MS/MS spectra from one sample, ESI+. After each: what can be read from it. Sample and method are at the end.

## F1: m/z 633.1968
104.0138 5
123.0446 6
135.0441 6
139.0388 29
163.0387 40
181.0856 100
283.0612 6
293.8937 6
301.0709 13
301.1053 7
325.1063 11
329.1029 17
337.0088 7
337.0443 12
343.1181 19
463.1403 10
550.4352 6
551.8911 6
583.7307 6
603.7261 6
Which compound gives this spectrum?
C34H33O12+; most likely C34H32O12 as [M+H]+. No structure assigned. It comes off at 4.9 min.
Fragment ions: 463.1403: C26H23O8+; 343.1181: C19H19O6+; 329.1029: C18H17O6+; 325.1063: C19H17O5+; 301.0709: C16H13O6+; 283.0612: C16H11O5+; 181.0856: C10H13O3+; 163.0387: C9H7O3+; 139.0388: C7H7O3+; 135.0441: C8H7O2+; 123.0446: C7H7O2+

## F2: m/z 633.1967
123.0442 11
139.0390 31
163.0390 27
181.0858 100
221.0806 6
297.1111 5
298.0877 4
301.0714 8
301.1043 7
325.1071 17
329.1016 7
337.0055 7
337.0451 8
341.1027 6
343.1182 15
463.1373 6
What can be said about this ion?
C34H33O12+; most likely C34H32O12 as [M+H]+. No structure assigned. It comes off at 4.9 min.
Fragment ions: 463.1373: C26H23O8+; 343.1182: C19H19O6+; 341.1027: C19H17O6+; 329.1016: C18H17O6+; 325.1071: C19H17O5+; 301.0714: C16H13O6+; 297.1111: C18H17O4+; 221.0806: C12H13O4+; 181.0858: C10H13O3+; 163.0390: C9H7O3+; 139.0390: C7H7O3+; 123.0442: C7H7O2+

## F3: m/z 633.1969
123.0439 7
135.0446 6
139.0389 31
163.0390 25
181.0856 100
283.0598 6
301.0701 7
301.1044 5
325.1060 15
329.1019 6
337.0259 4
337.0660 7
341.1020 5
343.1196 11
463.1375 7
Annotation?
C34H33O12+; most likely C34H32O12 as [M+H]+. No structure assigned. It comes off at 4.9 min.
Fragment ions: 463.1375: C26H23O8+; 343.1196: C19H19O6+; 341.1020: C19H17O6+; 329.1019: C18H17O6+; 325.1060: C19H17O5+; 301.0701: C16H13O6+; 283.0598: C16H11O5+; 181.0856: C10H13O3+; 163.0390: C9H7O3+; 139.0389: C7H7O3+; 135.0446: C8H7O2+; 123.0439: C7H7O2+

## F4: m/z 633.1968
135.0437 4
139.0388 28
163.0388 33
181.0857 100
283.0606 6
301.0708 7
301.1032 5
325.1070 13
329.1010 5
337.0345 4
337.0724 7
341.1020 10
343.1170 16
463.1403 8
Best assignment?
C34H33O12+; most likely C34H32O12 as [M+H]+. No structure assigned. It comes off at 4.9 min.
Fragment ions: 463.1403: C26H23O8+; 343.1170: C19H19O6+; 341.1020: C19H17O6+; 337.0724: C19H13O6+; 329.1010: C18H17O6+; 325.1070: C19H17O5+; 301.0708: C16H13O6+; 283.0606: C16H11O5+; 181.0857: C10H13O3+; 163.0388: C9H7O3+; 139.0388: C7H7O3+; 135.0437: C8H7O2+

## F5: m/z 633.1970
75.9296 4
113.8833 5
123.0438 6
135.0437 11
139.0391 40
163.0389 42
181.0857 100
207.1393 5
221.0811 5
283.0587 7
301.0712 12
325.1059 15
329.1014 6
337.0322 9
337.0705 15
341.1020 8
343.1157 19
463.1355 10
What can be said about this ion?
C34H33O12+; most likely C34H32O12 as [M+H]+. No structure assigned. It comes off at 4.9 min.
Fragment ions: 341.1020: C19H17O6+; 337.0705: C19H13O6+; 329.1014: C18H17O6+; 325.1059: C19H17O5+; 301.0712: C16H13O6+; 221.0811: C12H13O4+; 181.0857: C10H13O3+; 163.0389: C9H7O3+; 139.0391: C7H7O3+; 135.0437: C8H7O2+; 123.0438: C7H7O2+

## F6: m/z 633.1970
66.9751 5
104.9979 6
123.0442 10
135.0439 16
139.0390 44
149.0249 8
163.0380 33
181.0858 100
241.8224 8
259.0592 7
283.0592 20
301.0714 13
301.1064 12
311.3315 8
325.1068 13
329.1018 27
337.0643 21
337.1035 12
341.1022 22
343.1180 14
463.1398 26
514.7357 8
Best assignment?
C34H33O12+; most likely C34H32O12 as [M+H]+. No structure assigned. It comes off at 5.0 min.
Fragment ions: 463.1398: C26H23O8+; 343.1180: C19H19O6+; 341.1022: C19H17O6+; 329.1018: C18H17O6+; 325.1068: C19H17O5+; 301.1064: C17H17O5+; 301.0714: C16H13O6+; 283.0592: C16H11O5+; 259.0592: C14H11O5+; 181.0858: C10H13O3+; 139.0390: C7H7O3+; 135.0439: C8H7O2+; 123.0442: C7H7O2+

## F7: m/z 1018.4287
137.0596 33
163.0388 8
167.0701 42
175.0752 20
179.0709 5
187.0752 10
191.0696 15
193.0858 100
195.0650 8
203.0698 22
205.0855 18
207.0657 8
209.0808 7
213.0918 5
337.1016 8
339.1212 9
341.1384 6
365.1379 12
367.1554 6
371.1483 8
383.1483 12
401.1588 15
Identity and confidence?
Unassigned. It comes off at 5.1 min.

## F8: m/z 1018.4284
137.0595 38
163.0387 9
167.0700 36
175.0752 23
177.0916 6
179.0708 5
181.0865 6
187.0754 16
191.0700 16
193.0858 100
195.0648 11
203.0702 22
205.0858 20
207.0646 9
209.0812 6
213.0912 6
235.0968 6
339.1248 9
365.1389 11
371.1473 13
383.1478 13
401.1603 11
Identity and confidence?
Unassigned. It comes off at 5.1 min.

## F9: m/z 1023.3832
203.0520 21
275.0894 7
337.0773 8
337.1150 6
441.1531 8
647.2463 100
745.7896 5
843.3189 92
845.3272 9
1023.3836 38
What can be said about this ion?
Unassigned. It comes off at 5.1 min.

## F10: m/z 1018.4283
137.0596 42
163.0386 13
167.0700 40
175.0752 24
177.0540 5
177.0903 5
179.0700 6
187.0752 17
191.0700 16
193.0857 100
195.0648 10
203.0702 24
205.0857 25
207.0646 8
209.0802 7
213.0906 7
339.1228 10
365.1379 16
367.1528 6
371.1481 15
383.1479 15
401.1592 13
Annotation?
No confident match or formula. It comes off at 5.1 min.

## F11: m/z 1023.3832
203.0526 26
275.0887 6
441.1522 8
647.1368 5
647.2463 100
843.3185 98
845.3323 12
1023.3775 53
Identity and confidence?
Not annotated. It comes off at 5.1 min.

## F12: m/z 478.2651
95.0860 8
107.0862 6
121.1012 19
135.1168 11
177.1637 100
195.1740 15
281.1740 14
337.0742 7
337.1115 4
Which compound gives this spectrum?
C22H40NO10+; most likely C22H36O10 as [M+NH4]+. No structure assigned. It comes off at 5.2 min.
Fragment ions: 337.1115: C13H21O10+; 281.1740: C16H25O4+; 195.1740: C13H23O+; 177.1637: C13H21+; 135.1168: C10H15+; 121.1012: C9H13+; 107.0862: C8H11+; 95.0860: C7H11+

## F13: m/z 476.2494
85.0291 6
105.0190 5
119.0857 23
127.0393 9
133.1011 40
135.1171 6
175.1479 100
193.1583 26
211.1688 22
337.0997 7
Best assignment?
C22H38NO10+; most likely C22H34O10 as [M+NH4]+. No structure assigned. It comes off at 5.2 min.
Fragment ions: 211.1688: C13H23O2+; 193.1583: C13H21O+; 175.1479: C13H19+; 135.1171: C10H15+; 133.1011: C10H13+; 127.0393: C6H7O3+; 119.0857: C9H11+; 105.0190: C3H5O4+; 85.0291: C4H5O2+
Possible structures for C22H34O10 [M+NH4]+ (probability): 0.38 CC1=CC(=O)CC(C)(C)C1CCC(C)OC1OC(COC(=O)CC(=O)O)C(O)C(O)C1O; 0.04 CC(=O)CCC1=C(C)CC(OC2OC(COC(=O)CC(=O)O)C(O)C(O)C2O)CC1(C)C (in silico); 0.58 none of these

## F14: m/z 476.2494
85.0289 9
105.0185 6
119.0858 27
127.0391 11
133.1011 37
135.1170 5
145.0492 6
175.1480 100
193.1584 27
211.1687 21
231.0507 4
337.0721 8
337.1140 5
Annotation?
C22H38NO10+; most likely C22H34O10 as [M+NH4]+. No structure assigned. It comes off at 5.2 min.
Fragment ions: 337.1140: C13H21O10+; 231.0507: C9H11O7+; 211.1687: C13H23O2+; 193.1584: C13H21O+; 175.1480: C13H19+; 145.0492: C6H9O4+; 135.1170: C10H15+; 133.1011: C10H13+; 127.0391: C6H7O3+; 119.0858: C9H11+; 105.0185: C3H5O4+; 85.0289: C4H5O2+
Possible structures for C22H34O10 [M+NH4]+ (probability): 0.38 CC1=CC(=O)CC(C)(C)C1CCC(C)OC1OC(COC(=O)CC(=O)O)C(O)C(O)C1O; 0.04 CC(=O)CCC1=C(C)CC(OC2OC(COC(=O)CC(=O)O)C(O)C(O)C2O)CC1(C)C (in silico); 0.58 none of these

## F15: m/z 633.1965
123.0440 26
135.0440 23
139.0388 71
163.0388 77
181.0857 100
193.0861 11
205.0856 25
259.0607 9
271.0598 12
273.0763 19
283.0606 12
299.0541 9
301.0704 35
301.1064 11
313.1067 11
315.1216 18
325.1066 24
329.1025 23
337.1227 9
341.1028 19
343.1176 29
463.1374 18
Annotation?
C34H33O12+; most likely C34H32O12 as [M+H]+. No structure assigned. It comes off at 6.3 min.
Fragment ions: 463.1374: C26H23O8+; 343.1176: C19H19O6+; 341.1028: C19H17O6+; 337.1227: C24H17O2+; 329.1025: C18H17O6+; 325.1066: C19H17O5+; 315.1216: C18H19O5+; 313.1067: C18H17O5+; 301.1064: C17H17O5+; 301.0704: C16H13O6+; 299.0541: C16H11O6+; 283.0606: C16H11O5+; 273.0763: C15H13O5+; 271.0598: C15H11O5+; 259.0607: C14H11O5+; 205.0856: C12H13O3+; 193.0861: C11H13O3+; 181.0857: C10H13O3+; 163.0388: C9H7O3+; 139.0388: C7H7O3+; 135.0440: C8H7O2+; 123.0440: C7H7O2+

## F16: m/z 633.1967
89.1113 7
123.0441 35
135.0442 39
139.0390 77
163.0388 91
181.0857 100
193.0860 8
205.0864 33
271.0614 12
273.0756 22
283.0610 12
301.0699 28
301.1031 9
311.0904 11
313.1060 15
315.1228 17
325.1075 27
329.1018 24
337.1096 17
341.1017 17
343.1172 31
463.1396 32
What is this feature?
C34H33O12+; most likely C34H32O12 as [M+H]+. No structure assigned. It comes off at 6.4 min.
Fragment ions: 463.1396: C26H23O8+; 343.1172: C19H19O6+; 341.1017: C19H17O6+; 329.1018: C18H17O6+; 325.1075: C19H17O5+; 315.1228: C18H19O5+; 313.1060: C18H17O5+; 311.0904: C18H15O5+; 301.0699: C16H13O6+; 283.0610: C16H11O5+; 273.0756: C15H13O5+; 271.0614: C15H11O5+; 205.0864: C12H13O3+; 193.0860: C11H13O3+; 181.0857: C10H13O3+; 163.0388: C9H7O3+; 139.0390: C7H7O3+; 135.0442: C8H7O2+; 123.0441: C7H7O2+

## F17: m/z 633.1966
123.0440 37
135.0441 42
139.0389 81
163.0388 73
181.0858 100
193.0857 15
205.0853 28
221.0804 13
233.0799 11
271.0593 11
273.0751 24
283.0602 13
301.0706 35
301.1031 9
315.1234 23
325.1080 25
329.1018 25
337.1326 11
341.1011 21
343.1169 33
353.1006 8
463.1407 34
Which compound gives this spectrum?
C34H33O12+; most likely C34H32O12 as [M+H]+. No structure assigned. It comes off at 6.4 min.
Fragment ions: 463.1407: C26H23O8+; 353.1006: C20H17O6+; 343.1169: C19H19O6+; 341.1011: C19H17O6+; 329.1018: C18H17O6+; 325.1080: C19H17O5+; 315.1234: C18H19O5+; 301.0706: C16H13O6+; 283.0602: C16H11O5+; 273.0751: C15H13O5+; 271.0593: C15H11O5+; 233.0799: C13H13O4+; 221.0804: C12H13O4+; 205.0853: C12H13O3+; 193.0857: C11H13O3+; 181.0858: C10H13O3+; 163.0388: C9H7O3+; 139.0389: C7H7O3+; 135.0441: C8H7O2+; 123.0440: C7H7O2+

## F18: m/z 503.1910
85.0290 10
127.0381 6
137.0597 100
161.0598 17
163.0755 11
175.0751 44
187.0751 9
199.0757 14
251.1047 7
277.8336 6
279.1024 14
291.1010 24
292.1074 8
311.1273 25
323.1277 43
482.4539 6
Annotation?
The ion is C26H31O10+. It comes off at 6.7 min.
Fragment ions: 323.1277: C20H19O4+; 311.1273: C19H19O4+; 291.1010: C19H15O3+; 279.1024: C18H15O3+; 199.0757: C13H11O2+; 187.0751: C12H11O2+; 175.0751: C11H11O2+; 163.0755: C10H11O2+; 161.0598: C10H9O2+; 137.0597: C8H9O2+; 127.0381: C6H7O3+; 85.0290: C4H5O2+

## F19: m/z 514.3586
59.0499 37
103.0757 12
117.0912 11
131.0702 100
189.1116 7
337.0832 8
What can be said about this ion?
C24H52NO10+; most likely C24H48O10 as [M+NH4]+. No structure assigned. It comes off at 6.7 min.
Fragment ions: 189.1116: C9H17O4+; 131.0702: C6H11O3+; 117.0912: C6H13O2+; 103.0757: C5H11O2+; 59.0499: C3H7O+
Possible structures for C24H48O10 [M+NH4]+ (probability): 0.16 CC(O)COC(C)COC(C)COC(C)COC(C)COC(C)COC(C)COC(C)C(=O)O (in silico); 0.08 CC(O)COC(C)COC(C)COC(C)C(=O)OC(C)COC(C)COC(C)COC(C)CO; 0.04 CC(O)COC(C)COC(C)COC(C)COC(C)COC(C)COC(C)COCCC(=O)O; 0.72 none of these

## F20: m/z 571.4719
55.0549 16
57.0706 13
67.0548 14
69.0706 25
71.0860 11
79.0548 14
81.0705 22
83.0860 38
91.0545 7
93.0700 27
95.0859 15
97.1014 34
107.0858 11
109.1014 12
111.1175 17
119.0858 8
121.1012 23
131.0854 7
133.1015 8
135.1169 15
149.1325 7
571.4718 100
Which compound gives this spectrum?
The ion is C37H63O4+. Class: Glycerolipids. It comes off at 7.1 min.
Fragment ions: 571.4718: C37H63O4+ precursor; 149.1325: C11H17+; 135.1169: C10H15+; 133.1015: C10H13+; 131.0854: C10H11+; 121.1012: C9H13+; 119.0858: C9H11+; 111.1175: C8H15+; 109.1014: C8H13+; 107.0858: C8H11+; 97.1014: C7H13+; 95.0859: C7H11+; 93.0700: C7H9+; 91.0545: C7H7+; 83.0860: C6H11+; 81.0705: C6H9+; 79.0548: C6H7+; 71.0860: C5H11+; 69.0706: C5H9+; 67.0548: C5H7+; 57.0706: C4H9+; 55.0549: C4H7+

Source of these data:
Source: Elettaria cardamomum
Mass spectrometer: Orbitrap Fusion
Material: stem
Setting: botanical garden, adult live plants
Title: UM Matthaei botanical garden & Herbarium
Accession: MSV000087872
